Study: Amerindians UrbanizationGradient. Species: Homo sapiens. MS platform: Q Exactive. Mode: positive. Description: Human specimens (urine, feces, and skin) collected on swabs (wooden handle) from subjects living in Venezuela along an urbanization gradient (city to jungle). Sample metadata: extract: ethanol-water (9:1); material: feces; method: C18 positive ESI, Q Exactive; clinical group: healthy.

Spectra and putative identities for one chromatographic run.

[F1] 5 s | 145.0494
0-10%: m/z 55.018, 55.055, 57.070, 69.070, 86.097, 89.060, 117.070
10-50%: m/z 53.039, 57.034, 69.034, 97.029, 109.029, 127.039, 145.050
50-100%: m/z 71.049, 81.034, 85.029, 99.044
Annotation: Level 3: related to the [M+H-H2O]+ ion of Monomethyl glutaric acid, COC(=O)CCCC(=O)O, with +O (+15.9949 Da). Ion formula C6H9O4+. The link is tentative.
Assigned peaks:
145.050 C6H9O4+ (precursor)
127.039 C6H7O3+ loss of H2O
99.044 C5H7O2+ loss of CH2O2
97.029 C5H5O2+ loss of CH4O2
85.029 C4H5O2+ loss of C2H4O2
81.034 C5H5O+ loss of CH2O2 + H2O
71.049 C4H7O+ loss of C2H2O3
69.034 C4H5O+ loss of C2H4O3
57.034 C3H5O+ loss of C3H4O3
55.055 C4H7+ loss of C2H2O4
55.018 C3H3O+ loss of C3H6O3
53.039 C4H5+ loss of C2H4O4

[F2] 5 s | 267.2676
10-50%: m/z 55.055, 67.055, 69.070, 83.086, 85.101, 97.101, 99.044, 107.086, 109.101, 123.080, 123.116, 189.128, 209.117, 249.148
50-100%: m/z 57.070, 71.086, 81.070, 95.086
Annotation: Ion formula C18H35O+; adduct and structure open.
Assigned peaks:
123.116 C9H15+
109.101 C8H13+
107.086 C8H11+
97.101 C7H13+
95.086 C7H11+
85.101 C6H13+
83.086 C6H11+
81.070 C6H9+
71.086 C5H11+
69.070 C5H9+
67.055 C5H7+
57.070 C4H9+
55.055 C4H7+

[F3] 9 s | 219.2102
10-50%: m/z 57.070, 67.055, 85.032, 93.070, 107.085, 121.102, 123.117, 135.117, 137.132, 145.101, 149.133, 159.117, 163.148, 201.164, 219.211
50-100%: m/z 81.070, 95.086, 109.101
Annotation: Ion formula C16H27+; adduct and structure open.
Assigned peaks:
219.211 C16H27+ (precursor)
163.148 C12H19+ loss of C4H8
149.133 C11H17+ loss of C5H10
137.132 C10H17+ loss of C6H10
135.117 C10H15+ loss of C6H12
123.117 C9H15+ loss of C7H12
109.101 C8H13+
107.085 C8H11+
95.086 C7H11+
93.070 C7H9+
81.070 C6H9+
67.055 C5H7+
57.070 C4H9+

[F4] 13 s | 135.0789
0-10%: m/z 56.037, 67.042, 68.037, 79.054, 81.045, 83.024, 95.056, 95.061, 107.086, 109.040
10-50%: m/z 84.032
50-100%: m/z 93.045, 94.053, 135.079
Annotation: Not annotated.

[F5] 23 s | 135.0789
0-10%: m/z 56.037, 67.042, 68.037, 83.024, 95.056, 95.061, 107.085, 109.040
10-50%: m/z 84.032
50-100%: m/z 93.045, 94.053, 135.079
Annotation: No confident match or formula.

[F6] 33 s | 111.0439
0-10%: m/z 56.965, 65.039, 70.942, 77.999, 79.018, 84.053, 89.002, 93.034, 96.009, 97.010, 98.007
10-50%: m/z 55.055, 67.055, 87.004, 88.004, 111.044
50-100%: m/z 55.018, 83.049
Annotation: Ion formula C6H7O2+; adduct and structure open.
Assigned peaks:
111.044 C6H7O2+ (precursor)
83.049 C5H7O+ loss of CO
67.055 C5H7+ loss of CO2
65.039 C5H5+ loss of CH2O2
55.055 C4H7+ loss of C2O2
55.018 C3H3O+ loss of C3H4O

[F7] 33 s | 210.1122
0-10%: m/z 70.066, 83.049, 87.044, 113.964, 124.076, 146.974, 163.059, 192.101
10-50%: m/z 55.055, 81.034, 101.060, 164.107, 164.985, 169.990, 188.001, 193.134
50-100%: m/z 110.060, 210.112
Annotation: Ion formula C11H16NO3+; adduct and structure open.
Assigned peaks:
210.112 C11H16NO3+ (precursor)
192.101 C11H14NO2+ loss of H2O
164.107 C10H14NO+ loss of CH2O2
124.076 C7H10NO+ loss of C4H6O2
110.060 C6H8NO+
101.060 C5H9O2+
87.044 C4H7O2+
83.049 C5H7O+
81.034 C5H5O+
70.066 C4H8N+
55.055 C4H7+
Structure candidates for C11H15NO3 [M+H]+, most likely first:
5-(4-methyl-2-oxo-1-pyridinyl)pentanoic acid, Cc1ccn(CCCCC(=O)O)c(=O)c1 0.06
5-(3-methyl-2-oxo-1-pyridinyl)pentanoic acid, Cc1cccn(CCCCC(=O)O)c1=O 0.04
not listed 0.90

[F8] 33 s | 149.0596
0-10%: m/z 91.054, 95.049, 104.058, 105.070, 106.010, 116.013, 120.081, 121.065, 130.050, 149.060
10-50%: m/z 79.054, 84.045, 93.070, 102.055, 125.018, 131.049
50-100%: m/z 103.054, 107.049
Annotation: Likely formula C9H8O2 ([M+H]+, ion C9H9O2+).
Assigned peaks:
149.060 C9H9O2+ (precursor)
131.049 C9H7O+ loss of H2O
121.065 C8H9O+ loss of CO
107.049 C7H7O+ loss of C2H2O
103.054 C8H7+ loss of CH2O2
93.070 C7H9+ loss of C2O2
79.054 C6H7+ loss of C3H2O2

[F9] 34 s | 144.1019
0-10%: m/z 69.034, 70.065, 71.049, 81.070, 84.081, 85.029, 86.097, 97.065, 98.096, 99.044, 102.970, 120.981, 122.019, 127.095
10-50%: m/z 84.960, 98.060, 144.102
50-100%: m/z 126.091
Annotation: Ion formula C7H14NO2+; adduct and structure open.
Assigned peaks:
144.102 C7H14NO2+ (precursor)
126.091 C7H12NO+ loss of H2O
98.060 C5H8NO+ loss of C2H6O
86.097 C5H12N+ loss of C2H2O2
84.081 C5H10N+ loss of C2H4O2
69.034 C4H5O+ loss of C3H9NO

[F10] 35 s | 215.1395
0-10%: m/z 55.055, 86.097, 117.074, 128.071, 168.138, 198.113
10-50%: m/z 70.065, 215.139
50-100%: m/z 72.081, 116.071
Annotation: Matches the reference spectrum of Valylproline. Formula C10H18N2O3, ion [M+H]+, structure CC(C)C(N)C(=O)N1CCCC1C(=O)O. A positional isomer or stereoisomer could give the same spectrum.
Assigned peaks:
215.139 C10H19N2O3+ (precursor)
116.071 C5H10NO2+ from *N1CCCC1C(=O)O
86.097 C5H12N+
72.081 C4H10N+ valine immonium
70.065 C4H8N+ pyrrolinium (proline/pyrrolidine immonium)
55.055 C4H7+

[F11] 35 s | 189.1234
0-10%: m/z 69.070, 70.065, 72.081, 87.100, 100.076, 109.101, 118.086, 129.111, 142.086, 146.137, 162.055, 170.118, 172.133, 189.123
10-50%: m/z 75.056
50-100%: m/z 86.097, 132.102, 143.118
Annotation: Likely formula C8H16N2O3 ([M+H]+, ion C8H17N2O3+). Class: Carboxylic acids and derivatives.
Assigned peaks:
189.123 C8H17N2O3+ (precursor)
143.118 C7H15N2O+ loss of CH2O2
132.102 C6H14NO2+ loss of C2H3NO
86.097 C5H12N+
75.056 C2H7N2O+
72.081 C4H10N+
Structure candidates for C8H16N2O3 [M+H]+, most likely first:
Gly-Ile, CCC(C)C(NC(=O)CN)C(=O)O 0.15
Gly-Leu, CC(C)CC(NC(=O)CN)C(=O)O 0.12
not listed 0.73

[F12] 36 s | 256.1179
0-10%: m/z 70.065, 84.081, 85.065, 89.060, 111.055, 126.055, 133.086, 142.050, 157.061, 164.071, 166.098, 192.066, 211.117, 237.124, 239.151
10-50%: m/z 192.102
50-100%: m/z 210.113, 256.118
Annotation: Likely formula C12H17NO5 ([M+H]+, ion C12H18NO5+). Class: Carboxylic acids and derivatives.
Assigned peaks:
256.118 C12H18NO5+ (precursor)
210.113 C11H16NO3+ loss of CH2O2
192.102 C11H14NO2+ loss of CH2O2 + H2O
164.071 C9H10NO2+ loss of C3H8O3
133.086 C6H13O3+
126.055 C6H8NO2+
89.060 C4H9O2+
85.065 C5H9O+
70.065 C4H8N+

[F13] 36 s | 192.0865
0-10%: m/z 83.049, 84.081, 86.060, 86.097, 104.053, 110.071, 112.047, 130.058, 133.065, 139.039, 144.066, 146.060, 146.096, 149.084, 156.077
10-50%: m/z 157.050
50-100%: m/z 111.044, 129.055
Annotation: Likely formula C7H10O5 ([M+NH4]+, ion C7H14NO5+).
Assigned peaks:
157.050 C7H9O4+ loss of H2O + NH3
129.055 C6H9O3+ loss of CH5NO2
111.044 C6H7O2+ loss of CH7NO3
Structure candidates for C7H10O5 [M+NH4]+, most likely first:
4-oxoheptanedioic acid, O=C(O)CCC(=O)CCC(=O)O 0.34
2-Oxoheptanedioic acid, O=C(O)CCCCC(=O)C(=O)O 0.05
not listed 0.61

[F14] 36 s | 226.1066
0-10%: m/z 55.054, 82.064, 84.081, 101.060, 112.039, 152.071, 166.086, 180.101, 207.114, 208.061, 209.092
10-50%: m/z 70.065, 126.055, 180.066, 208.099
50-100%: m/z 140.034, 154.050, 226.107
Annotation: Likely formula C11H15NO4 ([M+H]+, ion C11H16NO4+).
Assigned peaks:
226.107 C11H16NO4+ (precursor)
180.101 C10H14NO2+ loss of CH2O2
180.066 C9H10NO3+ loss of C2H6O
166.086 C9H12NO2+ loss of C2H4O2
154.050 C7H8NO3+ loss of C4H8O
152.071 C8H10NO2+ loss of C3H6O2
140.034 C6H6NO3+ loss of C5H10O
126.055 C6H8NO2+
112.039 C5H6NO2+
101.060 C5H9O2+
84.081 C5H10N+
82.064 C5H8N+
70.065 C4H8N+
55.054 C4H7+

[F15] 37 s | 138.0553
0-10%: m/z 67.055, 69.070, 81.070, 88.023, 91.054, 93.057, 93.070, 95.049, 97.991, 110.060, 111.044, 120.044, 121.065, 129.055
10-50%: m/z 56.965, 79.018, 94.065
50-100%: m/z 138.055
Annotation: Ion formula C7H8NO2+; adduct and structure open.
Assigned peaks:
138.055 C7H8NO2+ (precursor)
120.044 C7H6NO+ loss of H2O
111.044 C6H7O2+ loss of HCN
110.060 C6H8NO+ loss of CO
95.049 C6H7O+ loss of HNCO
94.065 C6H8N+ loss of CO2
79.018 C5H3O+ loss of C2H5NO
67.055 C5H7+ loss of C2HNO2

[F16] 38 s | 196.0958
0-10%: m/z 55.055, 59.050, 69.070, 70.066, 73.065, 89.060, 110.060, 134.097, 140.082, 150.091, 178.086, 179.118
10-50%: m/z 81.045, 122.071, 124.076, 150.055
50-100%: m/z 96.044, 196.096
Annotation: Ion formula C10H14NO3+; adduct and structure open.
Assigned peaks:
196.096 C10H14NO3+ (precursor)
178.086 C10H12NO2+ loss of H2O
150.055 C8H8NO2+ loss of C2H6O
134.097 C9H12N+ loss of CH2O3
124.076 C7H10NO+ loss of C3H4O2
96.044 C5H6NO+
89.060 C4H9O2+
73.065 C4H9O+
59.050 C3H7O+
55.055 C4H7+

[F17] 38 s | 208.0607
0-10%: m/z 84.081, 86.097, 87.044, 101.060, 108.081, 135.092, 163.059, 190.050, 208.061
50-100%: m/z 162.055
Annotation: Likely formula C10H9NO4 ([M+H]+, ion C10H10NO4+).
Assigned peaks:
208.061 C10H10NO4+ (precursor)
190.050 C10H8NO3+ loss of H2O
162.055 C9H8NO2+ loss of CH2O2

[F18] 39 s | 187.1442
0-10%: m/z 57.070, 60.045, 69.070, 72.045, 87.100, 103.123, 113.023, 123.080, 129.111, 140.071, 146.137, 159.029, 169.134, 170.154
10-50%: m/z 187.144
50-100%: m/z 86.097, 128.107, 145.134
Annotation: Neutral formula C9H18N2O2 ([M+H]+); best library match N-(5-acetamidopentyl)acetamide, SMILES CC(=O)NCCCCCNC(C)=O. Regioisomers cannot be ruled out by MS2. Class: Organic acids and derivatives > Carboxylic acids and derivatives.
Assigned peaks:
187.144 C9H19N2O2+ (precursor)
169.134 C9H17N2O+ loss of H2O
145.134 C7H17N2O+ loss of C2H2O
128.107 C7H14NO+ from *CCCCCNC(C)=O
103.123 C5H15N2+ loss of C4H4O2
86.097 C5H12N+
72.045 C3H6NO+
69.070 C5H9+
60.045 C2H6NO+

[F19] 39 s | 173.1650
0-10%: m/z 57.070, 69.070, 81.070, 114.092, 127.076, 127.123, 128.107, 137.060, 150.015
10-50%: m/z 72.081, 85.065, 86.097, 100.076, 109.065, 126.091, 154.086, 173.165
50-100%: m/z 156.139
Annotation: Likely formula C9H20N2O ([M+H]+, ion C9H21N2O+). Class: Carboximidic acids and derivatives.
Assigned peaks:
173.165 C9H21N2O+ (precursor)
156.139 C9H18NO+ loss of NH3
128.107 C7H14NO+ loss of C2H7N
127.123 C7H15N2+ loss of C2H6O
114.092 C6H12NO+ loss of C3H9N
100.076 C5H10NO+ loss of C4H11N
86.097 C5H12N+ loss of C4H9NO
85.065 C5H9O+ loss of C4H12N2
81.070 C6H9+ loss of C3H12N2O
72.081 C4H10N+
69.070 C5H9+
57.070 C4H9+

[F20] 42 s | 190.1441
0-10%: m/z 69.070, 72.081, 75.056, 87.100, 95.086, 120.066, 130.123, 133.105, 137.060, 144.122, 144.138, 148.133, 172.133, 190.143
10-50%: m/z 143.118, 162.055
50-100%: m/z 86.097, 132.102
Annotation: Likely formula C9H19NO3 ([M+H]+, ion C9H20NO3+). Class: Carboxylic acids and derivatives.
Assigned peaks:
190.143 C9H20NO3+ (precursor)
132.102 C6H14NO2+ loss of C3H6O
86.097 C5H12N+
Structure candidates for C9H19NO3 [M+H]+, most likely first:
CC(C)CC(NC(C)CO)C(=O)O 0.18
CCC(O)NC(CC(C)C)C(=O)O (in silico) 0.03
not listed 0.79

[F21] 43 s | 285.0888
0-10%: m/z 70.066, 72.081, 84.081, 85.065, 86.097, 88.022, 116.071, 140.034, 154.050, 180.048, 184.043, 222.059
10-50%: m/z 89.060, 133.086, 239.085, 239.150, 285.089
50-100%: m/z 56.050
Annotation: Likely formula C12H16N2O4S ([M+H]+, ion C12H17N2O4S+).
Assigned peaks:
285.089 C12H17N2O4S+ (precursor)
239.085 C11H15N2O2S+ loss of CH2O2
222.059 C11H12NO2S+ loss of CH5NO2
184.043 C8H10NO2S+
180.048 C9H10NOS+
154.050 C7H8NO3+
140.034 C6H6NO3+
133.086 C6H13O3+
116.071 C5H10NO2+
89.060 C4H9O2+
86.097 C5H12N+
85.065 C5H9O+
84.081 C5H10N+
72.081 C4H10N+
70.066 C4H8N+
56.050 C3H6N+
Structure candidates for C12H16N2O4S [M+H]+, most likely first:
CC(=O)Nc1ccc(O)c(SCCC(N)C(=O)O)c1 (in silico) 0.22
not listed 0.78

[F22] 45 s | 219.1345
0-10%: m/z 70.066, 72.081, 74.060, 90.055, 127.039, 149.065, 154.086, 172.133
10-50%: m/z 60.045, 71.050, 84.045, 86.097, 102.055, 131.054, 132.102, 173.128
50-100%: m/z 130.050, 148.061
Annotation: Likely formula C9H18N2O4 ([M+H]+, ion C9H19N2O4+).
Assigned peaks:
173.128 C8H17N2O2+ loss of CH2O2
154.086 C8H12NO2+ loss of CH7NO2
148.061 C5H10NO4+ loss of C4H9N
132.102 C6H14NO2+ loss of C3H5NO2
130.050 C5H8NO3+ loss of C4H11NO
127.039 C6H7O3+ loss of C3H12N2O
102.055 C4H8NO2+
90.055 C3H8NO2+
86.097 C5H12N+
84.045 C4H6NO+
74.060 C3H8NO+
72.081 C4H10N+
71.050 C4H7O+
70.066 C4H8N+
60.045 C2H6NO+

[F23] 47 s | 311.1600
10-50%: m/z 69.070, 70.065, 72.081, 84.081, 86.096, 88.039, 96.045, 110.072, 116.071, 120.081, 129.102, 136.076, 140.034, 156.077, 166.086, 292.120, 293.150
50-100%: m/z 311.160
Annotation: Ion formula probably C15H23N2O5+.
Assigned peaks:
311.160 C15H23N2O5+ (precursor)
293.150 C15H21N2O4+ loss of H2O
166.086 C9H12NO2+
140.034 C6H6NO3+
136.076 C8H10NO+
129.102 C6H13N2O+
120.081 C8H10N+
116.071 C5H10NO2+
96.045 C5H6NO+
88.039 C3H6NO2+
86.096 C5H12N+
84.081 C5H10N+
72.081 C4H10N+
70.065 C4H8N+
69.070 C5H9+

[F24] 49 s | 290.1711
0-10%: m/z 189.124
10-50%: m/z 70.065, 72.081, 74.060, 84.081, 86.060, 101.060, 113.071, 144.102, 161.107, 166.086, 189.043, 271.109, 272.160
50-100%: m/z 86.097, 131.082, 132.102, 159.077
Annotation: Likely formula C12H23N3O5 ([M+H]+, ion C12H24N3O5+). Class: Carboxylic acids and derivatives.
Assigned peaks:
272.160 C12H22N3O4+ loss of H2O
189.124 C8H17N2O3+
166.086 C9H12NO2+
161.107 C10H13N2+
159.077 C6H11N2O3+
144.102 C7H14NO2+
132.102 C6H14NO2+
131.082 C5H11N2O2+
113.071 C5H9N2O+
101.060 C5H9O2+
86.097 C5H12N+
86.060 C4H8NO+
84.081 C5H10N+
74.060 C3H8NO+
72.081 C4H10N+
70.065 C4H8N+
Structure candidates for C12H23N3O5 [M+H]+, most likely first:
Gly-Thr-Leu, CC(C)CC(NC(=O)C(NC(=O)CN)C(C)O)C(=O)O 0.14
Gly-Thr-Ile, CCC(C)C(NC(=O)C(NC(=O)CN)C(C)O)C(=O)O 0.03
not listed 0.83

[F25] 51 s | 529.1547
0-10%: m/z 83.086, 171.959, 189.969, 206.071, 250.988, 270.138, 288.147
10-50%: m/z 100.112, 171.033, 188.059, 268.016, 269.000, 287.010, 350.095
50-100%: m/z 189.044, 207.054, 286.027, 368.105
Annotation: Unknown.

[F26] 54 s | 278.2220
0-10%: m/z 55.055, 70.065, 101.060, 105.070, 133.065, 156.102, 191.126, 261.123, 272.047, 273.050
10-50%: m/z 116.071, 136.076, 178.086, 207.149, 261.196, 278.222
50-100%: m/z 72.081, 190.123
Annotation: Likely formula C16H27N3O ([M+H]+, ion C16H28N3O+).
Assigned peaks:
278.222 C16H28N3O+ (precursor)
261.196 C16H25N2O+ loss of NH3
207.149 C12H19N2O+ loss of C4H9N
190.123 C12H16NO+ loss of C4H12N2
136.076 C8H10NO+
133.065 C9H9O+
105.070 C8H9+
72.081 C4H10N+
70.065 C4H8N+
55.055 C4H7+
Structure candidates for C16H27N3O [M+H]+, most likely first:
NCCCCNCCCNC(=O)CCc1ccccc1 (in silico) 0.14
CCc1ccc(C(=O)NCCCNCCCCN)cc1 (in silico) 0.05
NCCCNCCCCNC(=O)CCc1ccccc1 (in silico) 0.03
not listed 0.78

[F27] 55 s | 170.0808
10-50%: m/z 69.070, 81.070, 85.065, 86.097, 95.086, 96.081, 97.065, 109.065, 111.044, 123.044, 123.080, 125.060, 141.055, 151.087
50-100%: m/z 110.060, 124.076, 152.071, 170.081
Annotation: Ion formula C8H12NO3+; adduct and structure open.
Assigned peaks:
170.081 C8H12NO3+ (precursor)
152.071 C8H10NO2+ loss of H2O
141.055 C7H9O3+ loss of CH3N
125.060 C7H9O2+ loss of CH3NO
124.076 C7H10NO+ loss of CH2O2
123.044 C7H7O2+ loss of CH5NO
111.044 C6H7O2+ loss of C2H5NO
110.060 C6H8NO+ loss of C2H4O2
109.065 C7H9O+ loss of CH3NO2
97.065 C6H9O+ loss of C2H3NO2
96.081 C6H10N+ loss of C2H2O3
95.086 C7H11+ loss of CHNO3
86.097 C5H12N+ loss of C3O3
85.065 C5H9O+ loss of C3H3NO2
81.070 C6H9+ loss of C2H3NO3
69.070 C5H9+

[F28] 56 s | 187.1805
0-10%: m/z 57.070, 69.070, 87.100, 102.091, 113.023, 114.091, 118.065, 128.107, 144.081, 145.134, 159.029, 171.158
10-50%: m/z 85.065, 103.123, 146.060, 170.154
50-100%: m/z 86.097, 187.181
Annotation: Ion formula C10H23N2O+; adduct and structure open.
Assigned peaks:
187.181 C10H23N2O+ (precursor)
170.154 C10H20NO+ loss of NH3
114.091 C6H12NO+ loss of C4H11N
103.123 C5H15N2+ loss of C5H8O
86.097 C5H12N+
85.065 C5H9O+
57.070 C4H9+

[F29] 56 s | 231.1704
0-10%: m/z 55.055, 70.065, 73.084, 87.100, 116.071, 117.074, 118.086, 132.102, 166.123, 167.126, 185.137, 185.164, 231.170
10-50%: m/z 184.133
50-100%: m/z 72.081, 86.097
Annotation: Tentative: ValylIsoleucine (C11H22N2O3, [M+H]+), CCC(C)C(NC(=O)C(N)C(C)C)C(=O)O, or a close isomer.
Assigned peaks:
231.170 C11H23N2O3+ (precursor)
185.164 C10H21N2O+ loss of CH2O2
132.102 C6H14NO2+ loss of C5H9NO
116.071 C5H10NO2+
86.097 C5H12N+
72.081 C4H10N+
70.065 C4H8N+
55.055 C4H7+
